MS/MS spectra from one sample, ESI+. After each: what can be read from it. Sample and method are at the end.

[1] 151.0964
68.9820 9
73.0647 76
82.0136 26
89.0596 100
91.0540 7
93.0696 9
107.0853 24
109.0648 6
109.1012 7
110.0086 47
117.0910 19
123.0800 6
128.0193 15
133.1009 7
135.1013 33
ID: Ion C6H15O4+, likely [M+H]+ of C6H14O4; structure open. Likely class: Organooxygen compounds. (p = 0.94). Eluted at 1.8 min.
Possible structures for C6H14O4 [M+H]+ (probability): Triethylene glycol, OCCOCCOCCO 0.37; 1-ethoxy-2-(2-hydroperoxyethoxy)ethane, CCOCCOCCOO 0.13; not listed 0.50
Annotated peaks: m/z 73.0647 C4H9O+ loss of C2H6O3; m/z 89.0596 C4H9O2+ loss of C2H6O2

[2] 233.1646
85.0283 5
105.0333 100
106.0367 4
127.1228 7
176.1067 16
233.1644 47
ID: Ion C14H21N2O+, likely [M+H]+ of C14H20N2O; structure open. (p = 0.99). Eluted at 1.8 min.
Annotated peaks: m/z 105.0333 C7H5O+ loss of C7H16N2; m/z 127.1228 C7H15N2+ loss of C7H6O; m/z 176.1067 C11H14NO+ loss of C3H7N; m/z 233.1644 C14H21N2O+ precursor

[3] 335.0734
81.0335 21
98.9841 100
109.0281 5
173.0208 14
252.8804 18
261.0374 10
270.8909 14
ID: Ion C9H20O11P+, likely [M+H]+ of C9H19O11P; structure open. (p = 0.97). Eluted at 1.9 min.
Possible structures for C9H19O11P [M+H]+ (probability): Glycerylphosphoinositol, O=P(O)(OCC(O)CO)OC1C(O)C(O)C(O)C(O)C1O 0.39; O=P(O)(OCC(O)CO)OC1OC(CO)C(O)C(O)C1O 0.04; O=P(O)(OC(CO)CO)OC1C(O)C(O)C(O)C(O)C1O (in silico) 0.03; not listed 0.54
Annotated peaks: m/z 81.0335 C5H5O+; m/z 98.9841 H4O4P+; m/z 109.0281 C6H5O2+; m/z 173.0208 C3H10O6P+ loss of C6H10O5; m/z 261.0374 C6H14O9P+ loss of C3H6O2

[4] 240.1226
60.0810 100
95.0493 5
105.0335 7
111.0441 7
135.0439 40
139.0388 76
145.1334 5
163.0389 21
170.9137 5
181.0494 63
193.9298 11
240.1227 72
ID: The ion is C12H18NO4+. (p = 1.00). Eluted at 1.9 min.
Possible structures for C12H17NO4 [M]+ (probability): 3-(3,4-dihydroxyphenyl)-2-(trimethylazaniumyl)propanoate, C[N+](C)(C)C(Cc1ccc(O)c(O)c1)C(=O)[O-] 0.40; not listed 0.60
Annotated peaks: m/z 60.0810 C3H10N+ loss of C9H8O4; m/z 95.0493 C6H7O+ loss of C6H11NO3; m/z 105.0335 C7H5O+ loss of C5H13NO3; m/z 111.0441 C6H7O2+ loss of C6H11NO2; m/z 135.0439 C8H7O2+ loss of C4H11NO2; m/z 139.0388 C7H7O3+ loss of C5H11NO; m/z 163.0389 C9H7O3+ loss of C3H11NO; m/z 181.0494 C9H9O4+ loss of C3H9N; m/z 240.1227 C12H18NO4+ precursor

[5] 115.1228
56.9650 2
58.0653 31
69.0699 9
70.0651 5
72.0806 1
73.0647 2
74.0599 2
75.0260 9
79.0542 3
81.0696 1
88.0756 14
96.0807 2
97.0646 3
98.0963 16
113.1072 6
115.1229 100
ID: The ion is C6H15N2+. (p = 1.00). Eluted at 1.9 min.
Annotated peaks: m/z 58.0653 C3H8N+ loss of C3H7N; m/z 69.0699 C5H9+ loss of CH6N2; m/z 70.0651 C4H8N+ loss of C2H7N; m/z 72.0806 C4H10N+ loss of C2H5N; m/z 98.0963 C6H12N+ loss of NH3; m/z 115.1229 C6H15N2+ precursor

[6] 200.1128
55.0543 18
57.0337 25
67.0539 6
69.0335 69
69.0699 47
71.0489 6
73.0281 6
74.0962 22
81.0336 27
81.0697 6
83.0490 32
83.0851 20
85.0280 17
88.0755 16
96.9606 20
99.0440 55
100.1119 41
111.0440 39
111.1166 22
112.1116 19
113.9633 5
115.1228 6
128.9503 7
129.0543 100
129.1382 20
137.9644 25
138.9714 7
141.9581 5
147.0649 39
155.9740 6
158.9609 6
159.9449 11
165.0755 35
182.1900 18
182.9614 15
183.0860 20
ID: The ion is C6H18NO6+. (p = 0.98). Eluted at 1.9 min.
Annotated peaks: m/z 55.0543 C4H7+ loss of C2H11NO6; m/z 57.0337 C3H5O+ loss of C3H13NO5; m/z 67.0539 C5H7+ loss of CH11NO6; m/z 69.0335 C4H5O+ loss of C2H13NO5; m/z 69.0699 C5H9+ loss of CH9NO6; m/z 71.0489 C4H7O+ loss of C2H11NO5; m/z 73.0281 C3H5O2+ loss of C3H13NO4; m/z 81.0336 C5H5O+ loss of CH13NO5; m/z 83.0490 C5H7O+ loss of CH11NO5; m/z 85.0280 C4H5O2+ loss of C2H13NO4; m/z 99.0440 C5H7O2+ loss of CH11NO4; m/z 111.0440 C6H7O2+ loss of H11NO4; m/z 129.0543 C6H9O3+ loss of H9NO3; m/z 147.0649 C6H11O4+ loss of 2 H2O + NH3; m/z 165.0755 C6H13O5+ loss of H2O + NH3; m/z 183.0860 C6H15O6+ loss of NH3

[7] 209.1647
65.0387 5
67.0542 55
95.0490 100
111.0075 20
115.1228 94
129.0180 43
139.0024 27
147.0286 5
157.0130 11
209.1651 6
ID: Ion C12H21N2O+, likely [M+H]+ of C12H20N2O; structure open. (p = 0.99). Eluted at 2.0 min.
Possible structures for C12H20N2O [M+H]+ (probability): 1-(2,6-dimethylpiperazin-1-yl)hexa-2,4-dien-1-one, CC=CC=CC(=O)N1C(C)CNCC1C 0.14; 1-[(2R,5S)-2,5-dimethylpiperazin-1-yl]hexa-2,4-dien-1-one, CC=CC=CC(=O)N1CC(C)NCC1C 0.11; 1-(3,5-dimethylpiperazin-1-yl)hexa-2,4-dien-1-one, CC=CC=CC(=O)N1CC(C)NC(C)C1 0.04; not listed 0.71
Annotated peaks: m/z 65.0387 C5H5+ loss of C7H16N2O; m/z 67.0542 C5H7+ loss of C7H14N2O; m/z 95.0490 C6H7O+ loss of C6H14N2; m/z 115.1228 C6H15N2+ loss of C6H6O; m/z 209.1651 C12H21N2O+ precursor

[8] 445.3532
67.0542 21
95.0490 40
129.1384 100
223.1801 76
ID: The ion is C26H45N4O2+. (p = 0.98). Eluted at 2.0 min.
Annotated peaks: m/z 67.0542 C5H7+; m/z 95.0490 C6H7O+; m/z 129.1384 C7H17N2+; m/z 223.1801 C13H23N2O+

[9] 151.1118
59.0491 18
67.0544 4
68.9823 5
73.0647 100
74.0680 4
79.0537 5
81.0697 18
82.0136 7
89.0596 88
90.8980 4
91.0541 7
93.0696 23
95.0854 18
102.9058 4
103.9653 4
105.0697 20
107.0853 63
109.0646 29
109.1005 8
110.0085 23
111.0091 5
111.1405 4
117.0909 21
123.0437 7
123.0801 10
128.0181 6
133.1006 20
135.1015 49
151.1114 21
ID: The ion is C10H15O+. (p = 1.00). Eluted at 2.0 min.
Annotated peaks: m/z 59.0491 C3H7O+ loss of C7H8; m/z 67.0544 C5H7+ loss of C5H8O; m/z 73.0647 C4H9O+ loss of C6H6; m/z 79.0537 C6H7+ loss of C4H8O; m/z 81.0697 C6H9+ loss of C4H6O; m/z 91.0541 C7H7+ loss of C3H8O; m/z 93.0696 C7H9+ loss of C3H6O; m/z 95.0854 C7H11+ loss of C3H4O; m/z 105.0697 C8H9+ loss of C2H6O; m/z 107.0853 C8H11+ loss of C2H4O; m/z 109.0646 C7H9O+ loss of C3H6; m/z 109.1005 C8H13+ loss of C2H2O; m/z 123.0801 C8H11O+ loss of C2H4; m/z 133.1006 C10H13+ loss of H2O; m/z 151.1114 C10H15O+ precursor

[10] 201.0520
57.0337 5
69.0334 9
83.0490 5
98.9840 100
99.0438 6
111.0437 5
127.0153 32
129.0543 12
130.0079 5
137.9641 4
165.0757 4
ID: Ion C5H14O6P+, likely [M+H]+ of C5H13O6P; structure open. (p = 0.92). Eluted at 2.1 min.
Possible structures for C5H13O6P [M+H]+ (probability): 1,3-dihydroxypropan-2-yl ethyl hydrogen phosphate, CCOP(=O)(O)OC(CO)CO 0.30; 2,3-dihydroxypropyl ethyl hydrogen phosphate, CCOP(=O)(O)OCC(O)CO 0.21; not listed 0.49
Annotated peaks: m/z 57.0337 C3H5O+ loss of C2H9O5P; m/z 69.0334 C4H5O+ loss of CH9O5P; m/z 83.0490 C5H7O+ loss of H7O5P; m/z 98.9840 H4O4P+ loss of C5H10O2; m/z 99.0438 C5H7O2+ loss of H7O4P; m/z 127.0153 C2H8O4P+ loss of C3H6O2

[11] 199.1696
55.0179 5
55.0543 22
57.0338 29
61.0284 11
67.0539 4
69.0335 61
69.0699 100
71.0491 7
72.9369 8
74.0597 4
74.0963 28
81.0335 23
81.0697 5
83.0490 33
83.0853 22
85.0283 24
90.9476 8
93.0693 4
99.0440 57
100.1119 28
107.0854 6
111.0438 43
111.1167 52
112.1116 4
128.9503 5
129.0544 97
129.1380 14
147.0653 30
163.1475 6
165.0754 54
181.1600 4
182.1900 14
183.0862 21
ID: The ion is C12H23O2+. (p = 0.91). Eluted at 2.1 min.
Annotated peaks: m/z 55.0179 C3H3O+ loss of C9H20O; m/z 55.0543 C4H7+ loss of C8H16O2; m/z 57.0338 C3H5O+ loss of C9H18O; m/z 61.0284 C2H5O2+ loss of C10H18; m/z 67.0539 C5H7+ loss of C7H16O2; m/z 69.0335 C4H5O+ loss of C8H18O; m/z 69.0699 C5H9+ loss of C7H14O2; m/z 71.0491 C4H7O+ loss of C8H16O; m/z 81.0335 C5H5O+ loss of C7H18O; m/z 81.0697 C6H9+ loss of C6H14O2; m/z 83.0490 C5H7O+ loss of C7H16O; m/z 83.0853 C6H11+ loss of C6H12O2; m/z 85.0283 C4H5O2+ loss of C8H18; m/z 93.0693 C7H9+ loss of C5H14O2; m/z 99.0440 C5H7O2+ loss of C7H16; m/z 107.0854 C8H11+ loss of C4H12O2; m/z 111.1167 C8H15+ loss of C4H8O2; m/z 163.1475 C12H19+ loss of 2 H2O

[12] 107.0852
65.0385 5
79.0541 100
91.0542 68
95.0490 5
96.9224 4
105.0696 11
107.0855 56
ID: The ion is C8H11+. (p = 1.00). Eluted at 2.1 min.
Annotated peaks: m/z 65.0385 C5H5+ loss of C3H6; m/z 79.0541 C6H7+ loss of C2H4; m/z 91.0542 C7H7+ loss of CH4; m/z 107.0855 C8H11+ precursor

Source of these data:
The study covers: Aspergillaceae sp., Meruliaceae sp.
MS platform: Q Exactive Plus
Material: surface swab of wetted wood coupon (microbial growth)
Extract: ethanol swab extract
Method: reverse phase LC-MS/MS, Q Exactive Plus
Project: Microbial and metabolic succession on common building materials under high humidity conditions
Keywords: metabolomics, built environment, wood
